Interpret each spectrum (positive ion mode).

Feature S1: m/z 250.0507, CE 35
- 160.9669(100%) = C3H6KO3S+
- 250.0508(48%) = C7H17KNO4S+ (precursor)
- 242.0366(35%)
- 156.9952(17%)
- 83.0909(12%)
- 51.0108(10%) = C3HN+•
Composition C7H17KNO4S+; not identified further. This ion alone may not settle the call. Estimated probability 0.91. RT 21.7 min.

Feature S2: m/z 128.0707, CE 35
- 84.0448(100%) = C4H6NO+
- 84.0812(21%) = C5H10N+
- 70.0657(8%) = C4H8N+
- 85.0651(5%) = C5H9O+
- 112.0757(4%)
- 67.0548(3%)
- 95.0495(3%)
- 113.0596(3%)
- 88.0763(2%)
- 85.0527(2%)
Composition C6H10NO2+; not identified further. Estimated probability 0.99. RT 21.7 min.

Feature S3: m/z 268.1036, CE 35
- 136.0615(100%) = C5H6N5+
- 242.0371(6%)
- 54.9146(4%)
- 167.8083(4%)
- 52.9757(3%)
Composition C10H14N5O4+; not identified further. Estimated probability 1.00. RT 21.8 min.
Candidates for C10H13N5O4 [M+H]+, with the chance of each: 0.27 Adenosine, Nc1ncnc2c1ncn2C1OC(CO)C(O)C1O; 0.04 2-(hydroxymethyl)-5-(2-imino-1H-purin-9-yl)oxolane-3,4-diol, N=c1nc2c(c[nH]1)ncn2C1OC(CO)C(O)C1O; 0.69 none of these

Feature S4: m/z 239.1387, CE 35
- 193.1333(100%) = C11H17N2O+
- 239.1385(25%) = C12H19N2O3+ (precursor)
- 212.1276(19%) = C11H18NO3+
- 165.1383(12%) = C10H17N2+
- 176.1069(9%) = C11H14NO+
- 166.1224(8%) = C10H16NO+
- 221.1288(6%) = C12H17N2O2+
- 194.1175(5%) = C11H16NO2+
- 164.1073(4%) = C10H14NO+
- 148.1118(4%)
- 56.0501(2%)
- 149.0966(2%)
Composition C12H19N2O3+; not identified further. Likely class: Carboxylic acids and derivatives. Estimated probability 0.98. RT 21.8 min.
Candidates for C12H18N2O3 [M+H]+, with the chance of each: 0.04 O=C(O)C1C2CNCC(C2)C2CCCC(=O)N21; 0.04 2-amino-6-(2-formyl-5-methylpyrrol-1-yl)hexanoic acid, Cc1ccc(C=O)n1CCCCC(N)C(=O)O (in silico); 0.03 O=C(O)C1CC2(CN1)CC1(CCCC1)NC2=O; 0.89 none of these

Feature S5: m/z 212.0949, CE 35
- 212.0947(100%) = C7H18NO4S+ (precursor)
- 90.0917(7%) = C4H12NO+
- 123.0110(5%) = C3H7O3S+
- 168.0685(3%) = C5H14NO3S+
- 72.0813(2%) = C4H10N+
- 58.0660(1%) = C3H8N+
Composition C7H18NO4S+; not identified further. Likely class: Organic sulfonic acids and derivatives. Estimated probability 1.00. RT 22.0 min.

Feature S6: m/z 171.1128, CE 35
- 171.1125(100%) = C8H15N2O2+ (precursor)
- 125.1072(35%) = C7H13N2+
- 89.0713(12%) = C3H9N2O+
- 72.0449(7%) = C3H6NO+
- 154.0860(6%) = C8H12NO2+
- 126.0912(6%) = C7H12NO+
- 114.0913(4%) = C6H12NO+
- 142.0862(4%) = C7H12NO2+
- 153.1017(3%) = C8H13N2O+
- 83.0859(2%) = C6H11+
- 108.0807(2%) = C7H10N+
Composition C8H15N2O2+; not identified further. Estimated probability 0.99. RT 22.1 min.

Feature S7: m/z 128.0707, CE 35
- 84.0448(100%) = C4H6NO+
- 84.0812(19%) = C5H10N+
- 85.0654(6%) = C5H9O+
- 70.0657(5%) = C4H8N+
- 112.0759(4%)
- 67.0548(3%)
- 113.0602(3%)
- 95.0497(3%)
- 86.0064(2%)
- 88.0758(2%)
Composition C6H10NO2+; not identified further. Estimated probability 0.99. RT 22.1 min.

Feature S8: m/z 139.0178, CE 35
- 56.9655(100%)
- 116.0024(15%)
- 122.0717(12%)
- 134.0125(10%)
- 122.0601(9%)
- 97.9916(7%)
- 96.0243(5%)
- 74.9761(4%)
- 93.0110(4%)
Not annotated. RT 22.1 min.

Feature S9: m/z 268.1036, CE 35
- 136.0615(100%) = C5H6N5+
- 241.2309(4%)
- 179.1187(4%)
- 159.8462(4%)
Composition C10H14N5O4+; not identified further. Estimated probability 1.00. RT 22.2 min.
Candidates for C10H13N5O4 [M+H]+, with the chance of each: 0.27 Adenosine, Nc1ncnc2c1ncn2C1OC(CO)C(O)C1O; 0.73 none of these

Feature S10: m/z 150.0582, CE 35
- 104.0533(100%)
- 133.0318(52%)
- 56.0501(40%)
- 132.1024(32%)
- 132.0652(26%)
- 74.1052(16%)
Unknown. RT 22.2 min.

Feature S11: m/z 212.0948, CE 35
- 212.0945(100%) = C7H18NO4S+ (precursor)
- 90.0916(7%) = C4H12NO+
- 123.0109(5%) = C3H7O3S+
- 168.0683(4%) = C5H14NO3S+
- 72.0813(2%) = C4H10N+
- 58.0659(1%) = C3H8N+
Composition C7H18NO4S+; not identified further. Likely class: Organic sulfonic acids and derivatives. Estimated probability 1.00. RT 22.3 min.

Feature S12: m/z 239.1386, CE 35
- 193.1333(100%) = C11H17N2O+
- 239.1387(28%) = C12H19N2O3+ (precursor)
- 212.1278(19%) = C11H18NO3+
- 165.1381(14%) = C10H17N2+
- 176.1067(11%) = C11H14NO+
- 221.1285(9%) = C12H17N2O2+
- 166.1229(6%) = C10H16NO+
- 148.1127(6%) = C10H14N+
- 164.1071(5%) = C10H14NO+
- 194.1183(4%) = C11H16NO2+
- 56.0503(3%)
- 149.0954(2%)
- 184.1345(2%)
- 211.1430(2%)
Composition C12H19N2O3+; not identified further. Likely class: Carboxylic acids and derivatives. Estimated probability 0.98. RT 22.3 min.
Candidates for C12H18N2O3 [M+H]+, with the chance of each: 0.04 O=C(O)C1C2CNCC(C2)C2CCCC(=O)N21; 0.04 2-amino-6-(2-formyl-5-methylpyrrol-1-yl)hexanoic acid, Cc1ccc(C=O)n1CCCCC(N)C(=O)O (in silico); 0.03 O=C(O)C1CC2(CN1)CC1(CCCC1)NC2=O; 0.89 none of these

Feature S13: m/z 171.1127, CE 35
- 171.1125(100%) = C8H15N2O2+ (precursor)
- 125.1072(34%) = C7H13N2+
- 89.0713(11%) = C3H9N2O+
- 126.0913(6%) = C7H12NO+
- 114.0913(6%) = C6H12NO+
- 72.0449(6%) = C3H6NO+
- 154.0859(5%) = C8H12NO2+
- 153.1021(4%) = C8H13N2O+
- 142.0860(4%) = C7H12NO2+
- 83.0858(2%) = C6H11+
- 108.0810(1%) = C7H10N+
- 143.1180(1%)
Composition C8H15N2O2+; not identified further. Estimated probability 0.99. RT 22.5 min.

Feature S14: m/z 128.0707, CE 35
- 84.0448(100%) = C4H6NO+
- 84.0812(20%) = C5H10N+
- 85.0651(4%) = C5H9O+
- 70.0657(4%)
- 112.0760(3%)
- 86.0065(3%)
- 67.0549(2%)
- 88.0759(2%)
- 113.0596(2%)
Composition C6H10NO2+; not identified further. Estimated probability 0.99. RT 22.5 min.

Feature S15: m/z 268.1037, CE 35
- 136.0616(100%) = C5H6N5+
- 128.9538(5%)
- 174.9925(4%)
- 125.8686(4%)
- 174.8500(4%)
- 74.9278(3%)
Composition C10H14N5O4+; not identified further. Estimated probability 0.99. RT 22.6 min.
Candidates for C10H13N5O4 [M+H]+, with the chance of each: 0.05 Adenosine, Nc1ncnc2c1ncn2C1OC(CO)C(O)C1O; 0.05 2-(hydroxymethyl)-5-(2-imino-1H-purin-9-yl)oxolane-3,4-diol, N=c1nc2c(c[nH]1)ncn2C1OC(CO)C(O)C1O; 0.03 Nc1nncc2c1ncn2C1OC(CO)C(O)C1O; 0.87 none of these

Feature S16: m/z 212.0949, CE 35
- 212.0947(100%) = C7H18NO4S+ (precursor)
- 90.0917(7%) = C4H12NO+
- 123.0110(5%) = C3H7O3S+
- 168.0686(3%) = C5H14NO3S+
- 72.0813(2%) = C4H10N+
- 58.0660(1%) = C3H8N+
Composition C7H18NO4S+; not identified further. Likely class: Organic sulfonic acids and derivatives. Estimated probability 1.00. RT 22.7 min.
Candidates for C7H17NO4S [M+H]+, with the chance of each: 0.30 C[N+](C)(CCO)CCCS(=O)(=O)[O-]; 0.70 none of these

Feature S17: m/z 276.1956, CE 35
- 234.1848(100%) = C15H24NO+
- 161.0958(17%) = C11H13O+
- 233.1898(15%) = C16H25O+
- 177.1271(8%) = C12H17O+
- 217.1584(5%) = C15H21O+
- 57.0706(4%) = C4H9+
- 203.1064(2%)
- 163.1113(2%)
Composition C17H26NO2+; not identified further. Estimated probability 0.93. RT 22.9 min.
Candidates for C17H25NO2 [M+H]+, with the chance of each: 0.10 CC(C)(C)c1cc(C2CC(=O)N2)cc(C(C)(C)C)c1O (in silico); 0.03 3-(3,5-ditert-butyl-2-hydroxyphenyl)prop-2-enamide, CC(C)(C)c1cc(C=CC(N)=O)c(O)c(C(C)(C)C)c1; 0.87 none of these

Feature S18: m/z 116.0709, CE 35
- 70.0657(100%) = C4H8N+
- 116.0707(60%) = C5H10NO2+ (precursor)
- 71.0497(3%)
- 88.0760(3%)
Composition C5H10NO2+; not identified further. Likely class: Carboxylic acids and derivatives. Estimated probability 1.00. RT 22.9 min.
Candidates for C5H9NO2 [M+H]+, with the chance of each: 0.27 Proline, O=C(O)C1CCCN1; 0.73 none of these

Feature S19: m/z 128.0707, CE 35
- 84.0448(100%) = C4H6NO+
- 84.0812(19%) = C5H10N+
- 85.0653(14%) = C5H9O+
- 113.0598(6%)
- 112.0758(6%)
- 70.0658(6%) = C4H8N+
- 88.0761(5%)
- 67.0549(5%) = C5H7+
- 86.0062(3%)
- 95.0495(3%)
- 107.9499(3%)
- 85.0844(2%)
Composition C6H10NO2+; not identified further. Estimated probability 0.99. RT 23.0 min.

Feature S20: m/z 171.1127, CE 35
- 171.1125(100%) = C8H15N2O2+ (precursor)
- 125.1073(37%) = C7H13N2+
- 89.0714(11%) = C3H9N2O+
- 126.0912(7%) = C7H12NO+
- 142.0861(6%) = C7H12NO2+
- 72.0450(6%) = C3H6NO+
- 154.0859(6%) = C8H12NO2+
- 114.0915(6%) = C6H12NO+
- 143.1175(3%) = C7H15N2O+
- 153.1023(3%) = C8H13N2O+
- 83.0859(2%) = C6H11+
- 108.0809(1%)
- 125.0705(1%)
Composition C8H15N2O2+; not identified further. Estimated probability 0.99. RT 23.0 min.

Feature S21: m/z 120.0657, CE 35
- 74.0606(100%) = C3H8NO+
- 102.0551(35%) = C4H8NO2+
- 56.0502(23%) = C3H6N+
- 120.0659(14%) = C4H10NO3+ (precursor)
- 84.0449(6%) = C4H6NO+
C4H10NO3+; most likely C4H9NO3 as [M+H]+. No structure assigned. Estimated probability 1.00. RT 23.1 min.

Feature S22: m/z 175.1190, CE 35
- 175.1188(100%) = C6H15N4O2+ (precursor)
- 116.0706(63%) = C5H10NO2+
- 70.0657(55%) = C4H8N+
- 60.0563(32%)
- 130.0973(30%) = C5H12N3O+
- 130.0320(29%)
- 88.0219(26%)
- 158.0921(25%) = C6H12N3O2+
- 112.0869(9%) = C5H10N3+
- 112.0756(4%)
- 157.1080(4%) = C6H13N4O+
- 72.0813(3%) = C4H10N+
- 114.1026(2%) = C5H12N3+
- 86.0062(2%)
- 115.0863(2%) = C5H11N2O+
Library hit: Arginine; C6H14N4O2; [M+H]+; C(N)(CCCNC(=N)N)C(=O)O. Belongs to Carboxylic acids and derivatives. RT 23.1 min.

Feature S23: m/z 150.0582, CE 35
- 104.0531(100%) = C4H10NS+
- 133.0317(76%) = C5H9O2S+
- 56.0502(25%) = C3H6N+
- 132.0655(20%)
- 102.0557(16%) = C4H8NO2+
- 61.0116(14%) = C2H5S+
- 150.0574(13%) = C5H12NO2S+ (precursor)
- 105.8775(11%)
Methionine, C5H11NO2S, [M+H]+, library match (level 2). SMILES CSCCC(N)C(=O)O No standard was run, so an isomer is possible. (Organic acids and derivatives > Carboxylic acids and derivatives). RT 23.3 min.

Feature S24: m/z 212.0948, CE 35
- 212.0946(100%) = C7H18NO4S+ (precursor)
- 90.0917(7%) = C4H12NO+
- 123.0110(5%) = C3H7O3S+
- 168.0685(3%) = C5H14NO3S+
- 72.0814(2%) = C4H10N+
- 58.0660(1%) = C3H8N+
- 141.0209(1%) = C3H9O4S+
Composition C7H18NO4S+; not identified further. Estimated probability 1.00. RT 23.3 min.

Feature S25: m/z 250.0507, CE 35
- 160.9668(100%) = C3H6KO3S+
- 250.0495(59%) = C7H17KNO4S+ (precursor)
- 58.0658(28%) = C3H8N+
- 166.0863(25%)
- 222.1852(12%)
- 165.1027(11%)
- 221.2011(10%)
- 140.1433(9%)
- 194.1302(9%)
- 179.1171(8%)
- 122.1331(8%)
- 180.1031(8%)
- 246.0518(8%)
- 158.2066(7%)
- 69.8793(7%)
- 55.9572(6%)
Composition C7H17KNO4S+; not identified further. This ion alone may not settle the call. Estimated probability 0.97. RT 23.3 min.

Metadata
Species: Saccharomyces cerevisiae
MS platform: Thermo Q Exactive Orbitrap
Preparation in this study: Cells washed with ammonium acetate, extracted in 80% methanol at -80C, dried and reconstituted in 50% acetonitrile; HILIC (ZIC-pHILIC, pH 9.7) on Vanquish UHPLC with Q Exactive, polarity switching, full scan 70-1000.
Sample metadata: extract: 80% methanol; medium: yeast Synthetic Complete Medium; material: yeast cells; genotype: wild type
Project: A pathogenic role for histone H3 copper reductase activity in a yeast model of Friedreich’s Ataxia
